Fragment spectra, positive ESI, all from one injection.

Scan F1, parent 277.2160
Strong (40-100%): 93.0699 [C7H9+], 277.2159 [precursor]
Medium (10-40%): 79.0543 [C6H7+], 81.0700 [C6H9+], 91.0541 [C7H7+], 95.0491 [C6H7O+], 95.0854 [C7H11+], 105.0698 [C8H9+], 107.0854 [C8H11+], 109.1013 [C8H13+], 119.0854 [C9H11+], 121.1010, 133.1011 [C10H13+], 135.1165 [C10H15+], 147.1165 [C11H15+], 149.1326 [C11H17+], 161.1326 [C12H17+]
Weak (0-10%): 81.0336 [C5H5O+], 83.0855 [C6H11+], 109.0646 [C7H9O+], 117.0696 [C9H9+], 123.1166 [C9H15+], 131.0853 [C10H11+], 135.0798, 145.1009 [C11H13+], 151.1113 [C10H15O+], 161.0959 [C11H13O+], 163.1480 [C12H19+], 165.1269 [C11H17O+], 171.1164, 175.1482 [C13H19+], 179.1430 [C12H19O+], 185.1322, 207.1375 [C13H19O2+], 241.1940 [C18H25+], 259.2076
Best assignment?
Ion formula C18H29O2+; adduct and structure open. Estimated probability 1.00. RT 437 s.

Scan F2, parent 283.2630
Strong (40-100%): 81.0700 [C6H9+], 83.0856 [C6H11+], 93.0699 [C7H9+], 95.0854 [C7H11+], 97.1011 [C7H13+], 107.0854 [C8H11+], 109.1011 [C8H13+], 121.1011, 135.1167 [C10H15+], 149.1323 [C11H17+], 219.2104 [C16H27+], 237.2209
Medium (10-40%): 79.0543 [C6H7+], 85.1013 [C6H13+], 97.0647 [C6H9O+], 111.0803 [C7H11O+], 111.1168 [C8H15+], 123.1168 [C9H15+], 125.0961, 137.1323 [C10H17+], 139.1113 [C9H15O+], 153.1271, 163.1480, 181.1585, 233.2261, 283.2639 [precursor]
Weak (0-10%): 83.0491, 101.0598, 113.0956 [C7H13O+], 115.0750, 125.1324, 127.1118, 157.1234, 167.1424 [C11H19O+], 177.1634, 219.1895
What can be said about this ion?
Tentative: FA 18:1 (C18H34O2, [M+H]+). Belongs to fatty acid. RT 422 s.

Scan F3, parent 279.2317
Strong (40-100%): 79.0543 [C6H7+], 81.0700 [C6H9+], 83.0856 [C6H11+], 93.0698 [C7H9+], 95.0854 [C7H11+], 107.0855 [C8H11+], 109.1011 [C8H13+], 121.1011, 135.1166 [C10H15+], 153.1273 [C10H17O+], 279.2315 [precursor]
Medium (10-40%): 83.0491 [C5H7O+], 85.1011 [C6H13+], 91.0541 [C7H7+], 97.0648 [C6H9O+], 97.1010 [C7H13+], 111.0806 [C7H11O+], 119.0857 [C9H11+], 123.1166 [C9H15+], 131.0854 [C10H11+], 133.1011 [C10H13+], 135.0802, 137.1324 [C10H17+], 141.1271 [C9H17O+], 147.1171 [C11H15+], 149.0962 [C10H13O+], 149.1321 [C11H17+], 159.1166, 161.1323 [C12H17+], 163.1115 [C11H15O+], 173.1325, 219.2108 [C16H27+], 233.2265 [C17H29+], 243.2105 [C18H27+], 261.2212 [C18H29O+]
Weak (0-10%): 145.1012 [C11H13+]
Identity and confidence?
Ion formula C18H31O2+; adduct and structure open. Likely class: Fatty Acyls. Estimated probability 1.00. RT 451 s.

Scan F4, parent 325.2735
Strong (40-100%): 81.0699 [C6H9+], 95.0854 [C7H11+], 109.1010 [C8H13+], 121.1010, 307.2626 [C20H35O2+]
Medium (10-40%): 79.0544 [C6H7+], 83.0856 [C6H11+], 85.0649 [C5H9O+], 85.1012 [C6H13+], 93.0698 [C7H9+], 97.0647 [C6H9O+], 97.1011 [C7H13+], 99.0805 [C6H11O+], 107.0853 [C8H11+], 123.1166 [C9H15+], 131.0857, 133.1015 [C10H13+], 135.1166 [C10H15+], 145.1014, 147.1170 [C11H15+], 149.1325 [C11H17+], 161.1327 [C12H17+], 175.1486 [C13H19+], 271.2418, 279.2322, 289.2524 [C20H33O+], 325.2750 [precursor]
Weak (0-10%): 91.0543 [C7H7+], 105.0700 [C8H9+], 111.0805 [C7H11O+], 119.0858 [C9H11+], 137.0959 [C9H13O+], 137.1323 [C10H17+], 159.1170, 189.1641, 261.2223
Identity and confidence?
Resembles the [M+H]+ spectrum of FA 20:2 (m/z 309.2788); the precursor differs by +O. Ion C20H37O3+, neutral C20H36O3. Probably an extra oxygen (hydroxylated or oxidized form); the site is not known. Treat the relationship as a lead only. RT 414 s.

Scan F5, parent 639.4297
Strong (40-100%): 100.1120 [C6H14N+]
Medium (10-40%): 86.0962 [C5H12N+], 228.1596 [C12H22NO3+], 299.2321 [C16H31N2O3+], 327.2288 [C17H31N2O4+], 611.4383 [C32H59N4O7+]
Weak (0-10%): 95.0855 [C7H11+], 107.0853 [C8H11+], 109.1011 [C8H13+], 140.1426 [C9H18N+], 146.1177 [C7H16NO2+], 172.1324, 265.8537, 285.2169 [C15H29N2O3+], 293.9075
What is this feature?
Ion C33H59N4O8+, likely [M+H]+ of C33H58N4O8; structure open. Likely class: Peptidomimetics. Estimated probability 0.99. RT 419 s.
Possible structures for C33H58N4O8 [M+H]+ (probability): Sporidesmolide-I, CC(C)CC1N=C(O)C(C(C)C)N=C(O)C(C(C)C)OC(=O)C(CC(C)C)N(C)C(=O)C(C(C)C)N=C(O)C(C(C)C)OC1=O, p=0.30; CC(C)CC1NC(=O)C(C(C)C)NC(=O)CC(C)COC(=O)C(CC(C)C)N(C)C(=O)C(C(C)C)NC(=O)C(C(C)C)OC1=O, p=0.15; none of these, p=0.55

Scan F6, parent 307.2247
Strong (40-100%): 81.0700 [C6H9+], 95.0855 [C7H11+], 109.1011 [C8H13+], 307.2242 [precursor]
Medium (10-40%): 79.0544 [C6H7+], 83.0855, 93.0698 [C7H9+], 97.0648 [C6H9O+], 107.0855 [C8H11+], 121.1010, 123.1167 [C9H15+], 133.1012 [C10H13+], 135.1168 [C10H15+]
Weak (0-10%): 83.0491, 85.0647 [C5H9O+], 91.0542 [C7H7+], 95.0492, 97.1010, 105.0695 [C8H9+], 109.0645 [C7H9O+], 111.0801 [C7H11O+], 119.0854 [C9H11+], 125.0964, 131.0853 [C10H11+], 137.1322, 145.1011 [C11H13+], 147.1164 [C11H15+], 149.0960, 149.1324 [C11H17+], 151.1114, 159.1165 [C12H15+], 161.1319 [C12H17+], 163.1120, 163.1484, 177.1267, 289.2522
What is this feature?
Tentative: Oxandrolone (C19H30O3, [M+H]+), CC12COC(=O)CC1CCC1C2CCC2(C)C1CCC2(C)O, or a close isomer. (Steroids and steroid derivatives). RT 413 s.

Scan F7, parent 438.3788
Strong (40-100%): 89.0597, 133.0858
Medium (10-40%): 85.1011 [C6H13+], 239.1483 [C10H23O6+], 421.3517 [C23H49O6+]
Weak (0-10%): 93.0694, 97.1010, 151.0961 [C6H15O4+], 177.1117, 195.1227 [C8H19O5+]
Best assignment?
Ion C23H52NO6+, likely [M+NH4]+ of C23H48O6; structure open. Likely class: Organooxygen compounds. Estimated probability 0.98. RT 418 s.
Possible structures for C23H48O6 [M+NH4]+ (probability): 2-[2-[2-[2-(2-tridecoxyethoxy)ethoxy]ethoxy]ethoxy]ethanol, CCCCCCCCCCCCCOCCOCCOCCOCCOCCO, p=0.30; none of these, p=0.70

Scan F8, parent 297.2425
Strong (40-100%): 81.0700 [C6H9+], 93.0699 [C7H9+], 95.0855 [C7H11+], 121.1009, 135.1166 [C10H15+], 205.1950 [C15H25+]
Medium (10-40%): 79.0542 [C6H7+], 83.0856 [C6H11+], 91.0545 [C7H7+], 97.1011 [C7H13+], 107.0855 [C8H11+], 109.1012 [C8H13+], 123.1168 [C9H15+], 125.0956, 131.0848 [C10H11+], 133.1011 [C10H13+], 149.1327 [C11H17+], 159.1166 [C12H15+], 215.1789 [C16H23+], 233.1906 [C16H25O+], 251.1994 [C16H27O2+], 256.2634
Weak (0-10%): 85.1009 [C6H13+], 97.0649 [C6H9O+], 99.0802 [C6H11O+], 105.0695 [C8H9+], 111.0800 [C7H11O+], 113.0957 [C7H13O+], 137.1322 [C10H17+], 145.1012 [C11H13+], 147.1166 [C11H15+], 151.1474 [C11H19+], 155.1430 [C10H19O+], 173.1321, 218.2462, 219.2103 [C16H27+]
Which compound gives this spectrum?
Ion formula C18H33O3+; adduct and structure open. Estimated probability 1.00. RT 425 s.

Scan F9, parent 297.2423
Strong (40-100%): 81.0700 [C6H9+], 85.1011 [C6H13+], 93.0698 [C7H9+], 95.0854 [C7H11+], 107.0855 [C8H11+], 109.1011 [C8H13+], 113.0959 [C7H13O+], 121.1009, 125.0958, 135.1166 [C10H15+], 141.0910 [C8H13O2+], 155.1064 [C9H15O2+], 251.2003 [C16H27O2+]
Medium (10-40%): 79.0543 [C6H7+], 83.0856 [C6H11+], 91.0544 [C7H7+], 97.0650 [C6H9O+], 97.1011 [C7H13+], 99.0802 [C6H11O+], 111.0801 [C7H11O+], 119.0852 [C9H11+], 123.1164 [C9H15+], 127.1116 [C8H15O+], 131.0852 [C10H11+], 133.1008 [C10H13+], 137.0957 [C9H13O+], 139.1116 [C9H15O+], 141.1271 [C9H17O+], 149.1326 [C11H17+], 153.1271 [C10H17O+], 205.1945 [C15H25+], 223.2053 [C15H27O+], 233.1902 [C16H25O+], 265.2163 [C17H29O2+]
Weak (0-10%): 137.1323 [C10H17+], 215.1801 [C16H23+]
What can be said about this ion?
Ion formula C18H33O3+; adduct and structure open. Estimated probability 1.00. RT 414 s.

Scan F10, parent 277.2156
Strong (40-100%): 81.0699 [C6H9+], 93.0698 [C7H9+], 107.0854 [C8H11+], 121.1009, 135.1166 [C10H15+], 277.2158 [precursor]
Medium (10-40%): 79.0543 [C6H7+], 91.0540 [C7H7+], 95.0854 [C7H11+], 105.0699 [C8H9+], 109.1010 [C8H13+], 119.0854 [C9H11+], 133.1011 [C10H13+], 149.1322 [C11H17+], 151.1115 [C10H15O+], 161.1321 [C12H17+], 179.1427 [C12H19O+]
Weak (0-10%): 81.0334 [C5H5O+], 83.0490 [C5H7O+], 83.0855 [C6H11+], 95.0490 [C6H7O+], 97.0647 [C6H9O+], 97.1009 [C7H13+], 99.0802 [C6H11O+], 123.0801, 123.1163 [C9H15+], 131.0850 [C10H11+], 137.0958 [C9H13O+], 145.1011 [C11H13+], 147.1165 [C11H15+], 159.1164 [C12H15+], 163.1119 [C11H15O+], 163.1476 [C12H19+], 221.1530 [C14H21O2+], 235.1694 [C15H23O2+], 259.2054 [C18H27O+]
What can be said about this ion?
Ion formula C18H29O2+; adduct and structure open. Estimated probability 1.00. RT 416 s.

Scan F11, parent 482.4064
Strong (40-100%): 89.0597, 133.0857
Medium (10-40%): 85.1012 [C6H13+], 177.1115, 283.1752 [C12H27O7+], 465.3779 [C25H53O7+]
Weak (0-10%): 97.1013 [C7H13+], 195.1230
Annotation?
Ion C25H56NO7+, likely [M+NH4]+ of C25H52O7; structure open. Likely class: Organooxygen compounds. Estimated probability 0.97. RT 415 s.
Possible structures for C25H52O7 [M+NH4]+ (probability): CCCCCCCCCCCCCOCCOCCOCCOCCOCCOCCO, p=0.30; CC(C)CCCCCCCCCCOCCOCCOCCOCCOCCOCCO, p=0.09; none of these, p=0.61

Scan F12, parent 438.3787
Strong (40-100%): 89.0596, 133.0857
Medium (10-40%): 85.1012 [C6H13+], 239.1485 [C10H23O6+], 421.3518 [C23H49O6+]
Weak (0-10%): 151.0966 [C6H15O4+], 177.1119
What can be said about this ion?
Ion C23H52NO6+, likely [M+NH4]+ of C23H48O6; structure open. Likely class: Organooxygen compounds. Estimated probability 0.98. RT 412 s.
Possible structures for C23H48O6 [M+NH4]+ (probability): 2-[2-[2-[2-(2-tridecoxyethoxy)ethoxy]ethoxy]ethoxy]ethanol, CCCCCCCCCCCCCOCCOCCOCCOCCOCCO, p=0.30; none of these, p=0.70

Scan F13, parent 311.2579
Strong (40-100%): 81.0700 [C6H9+], 93.0697 [C7H9+], 95.0854 [C7H11+], 107.0853 [C8H11+], 121.1010, 135.1165 [C10H15+]
Medium (10-40%): 79.0541 [C6H7+], 83.0859 [C6H11+], 97.1011 [C7H13+], 109.1009 [C8H13+], 111.1172 [C8H15+], 123.1167 [C9H15+], 125.0962, 133.1009 [C10H13+], 137.1321 [C10H17+], 147.1163 [C11H15+], 149.1323 [C11H17+], 153.0910 [C9H13O2+], 159.1172 [C12H15+], 163.1476 [C12H19+], 219.2109 [C16H27+], 233.2257 [C17H29+], 243.2102 [C18H27+], 261.2214 [C18H29O+], 279.2313 [C18H31O2+]
Weak (0-10%): 85.1010 [C6H13+], 91.0540 [C7H7+], 95.0493 [C6H7O+], 96.9939, 97.0639 [C6H9O+], 123.0803, 145.1012 [C11H13+], 151.1121 [C10H15O+], 151.1482 [C11H19+], 247.2057 [C17H27O+], 270.9514
Best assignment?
Ion formula C19H35O3+; adduct and structure open. Estimated probability 1.00. RT 441 s.

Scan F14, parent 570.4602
Strong (40-100%): 89.0596 [C4H9O2+], 133.0858 [C6H13O3+]
Medium (10-40%): 85.1013 [C6H13+]
Weak (0-10%): 81.0699 [C6H9+], 87.0440 [C4H7O2+], 109.1007 [C8H13+], 171.1161 [C13H15+], 177.1125 [C8H17O4+], 351.1988, 553.4313 [C29H61O9+]
Identity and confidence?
Ion C29H64NO9+, likely [M+NH4]+ of C29H60O9; structure open. Likely class: Organooxygen compounds. Estimated probability 0.93. RT 415 s.
Possible structures for C29H60O9 [M+NH4]+ (probability): CCCCCCCCCCCC(C)OCCOCCOCCOCCOCCOCCOCCOCCO, p=0.26; CCCCCCCCCCCCCOCCOCCOCCOCCOCCOCCOCCOCCO, p=0.14; CCCCCCCCCCC(CC)OCCOCCOCCOCCOCCOCCOCCOCCO (in silico), p=0.04; CCCCCCC(CCCCCC)OCCOCCOCCOCCOCCOCCOCCOCCO (in silico), p=0.03; none of these, p=0.53

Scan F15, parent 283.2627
Strong (40-100%): 81.0699 [C6H9+], 83.0855 [C6H11+], 93.0697 [C7H9+], 95.0855 [C7H11+], 97.0646 [C6H9O+], 97.1011 [C7H13+], 107.0854 [C8H11+], 109.1011 [C8H13+], 121.1010, 135.1165 [C10H15+], 149.1322 [C11H17+], 163.1481, 219.2105 [C16H27+], 237.2209
Medium (10-40%): 79.0544 [C6H7+], 83.0492, 85.1011 [C6H13+], 101.0596, 111.0802 [C7H11O+], 111.1167 [C8H15+], 123.1164 [C9H15+], 125.0959, 137.1322 [C10H17+], 139.1117 [C9H15O+], 153.1277, 177.1633, 283.2625 [precursor]
Weak (0-10%): 85.0645 [C5H9O+], 89.0598, 115.0751, 125.1321, 143.1072, 151.1472 [C11H19+], 167.1423 [C11H19O+], 181.1580
What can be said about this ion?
[M+H]+ of C18H34O2. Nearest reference: FA 18:1; the fit is partial. RT 434 s.

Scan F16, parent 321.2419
Strong (40-100%): 321.2405 [precursor]
Medium (10-40%): 81.0699 [C6H9+], 95.0491 [C6H7O+], 95.0854 [C7H11+], 107.0854 [C8H11+], 109.1011 [C8H13+], 151.1119 [C10H15O+], 163.1113 [C11H15O+], 165.1270 [C11H17O+], 275.2010 [C18H27O2+]
Weak (0-10%): 79.0543 [C6H7+], 81.0335 [C5H5O+], 83.0857 [C6H11+], 91.0540 [C7H7+], 93.0697 [C7H9+], 97.0646 [C6H9O+], 97.1011 [C7H13+], 99.0804 [C6H11O+], 105.0698 [C8H9+], 109.0645 [C7H9O+], 111.0802 [C7H11O+], 117.0702 [C9H9+], 121.1010, 123.0805, 123.1167 [C9H15+], 125.0960, 131.0857 [C10H11+], 133.1013 [C10H13+], 135.0801, 135.1167 [C10H15+], 137.0957 [C9H13O+], 145.1012 [C11H13+], 147.1164 [C11H15+], 149.0960 [C10H13O+], 159.1164 [C12H15+], 177.1272 [C12H17O+]
What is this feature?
Ion formula C20H33O3+; adduct and structure open. Estimated probability 1.00. RT 429 s.

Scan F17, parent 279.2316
Strong (40-100%): 81.0699 [C6H9+], 93.0698 [C7H9+], 95.0854 [C7H11+], 109.1010 [C8H13+], 121.1010, 279.2316 [precursor]
Medium (10-40%): 79.0543 [C6H7+], 83.0491 [C5H7O+], 83.0856 [C6H11+], 91.0541 [C7H7+], 97.0646 [C6H9O+], 97.1010 [C7H13+], 107.0854 [C8H11+], 119.0854 [C9H11+], 123.1166 [C9H15+], 125.0962, 131.0855 [C10H11+], 135.1166 [C10H15+], 139.1116 [C9H15O+], 141.1271 [C9H17O+], 149.1325 [C11H17+], 169.1221 [C10H17O2+], 261.2214 [C18H29O+]
Weak (0-10%): 105.0697 [C8H9+], 127.1117 [C8H15O+], 133.1012 [C10H13+], 137.1322 [C10H17+], 145.1009 [C11H13+], 147.1163 [C11H15+], 149.0959 [C10H13O+], 161.1321 [C12H17+], 163.1117 [C11H15O+], 173.1318, 183.1379 [C11H19O2+], 233.2265 [C17H29+], 243.2103 [C18H27+]
Which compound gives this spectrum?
Ion formula C18H31O2+; adduct and structure open. Likely class: Fatty Acyls. Estimated probability 1.00. RT 433 s.

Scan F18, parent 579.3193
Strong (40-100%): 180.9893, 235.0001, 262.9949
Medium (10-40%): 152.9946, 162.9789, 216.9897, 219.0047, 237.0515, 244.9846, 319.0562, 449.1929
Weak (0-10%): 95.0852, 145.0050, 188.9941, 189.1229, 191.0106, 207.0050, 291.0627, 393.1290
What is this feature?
No annotation. RT 447 s.

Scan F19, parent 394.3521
Strong (40-100%): 89.0597, 133.0860
Medium (10-40%): 85.1010 [C6H13+], 195.1225 [C8H19O5+], 377.3239
Weak (0-10%): 96.0444, 151.0958 [C6H15O4+], 171.7890, 177.1121, 225.8443
Annotation?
Ion C21H48NO5+, likely [M+NH4]+ of C21H44O5; structure open. Likely class: Organooxygen compounds. Estimated probability 0.94. RT 418 s.
Possible structures for C21H44O5 [M+NH4]+ (probability): 2-[2-[2-(2-tridecoxyethoxy)ethoxy]ethoxy]ethanol, CCCCCCCCCCCCCOCCOCCOCCOCCO, p=0.13; 2-[2-[2-(2-tridecan-7-yloxyethoxy)ethoxy]ethoxy]ethanol, CCCCCCC(CCCCCC)OCCOCCOCCOCCO, p=0.06; CCCCCCCCCCCC(C)OCCOCCOCCOCCO (in silico), p=0.04; none of these, p=0.77

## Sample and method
Source given for the study: Homo sapiens
Mass spectrometer: Q Exactive
Extract: ethanol
Setting: house
Material: surface swab
Project: Homechem LCMS data
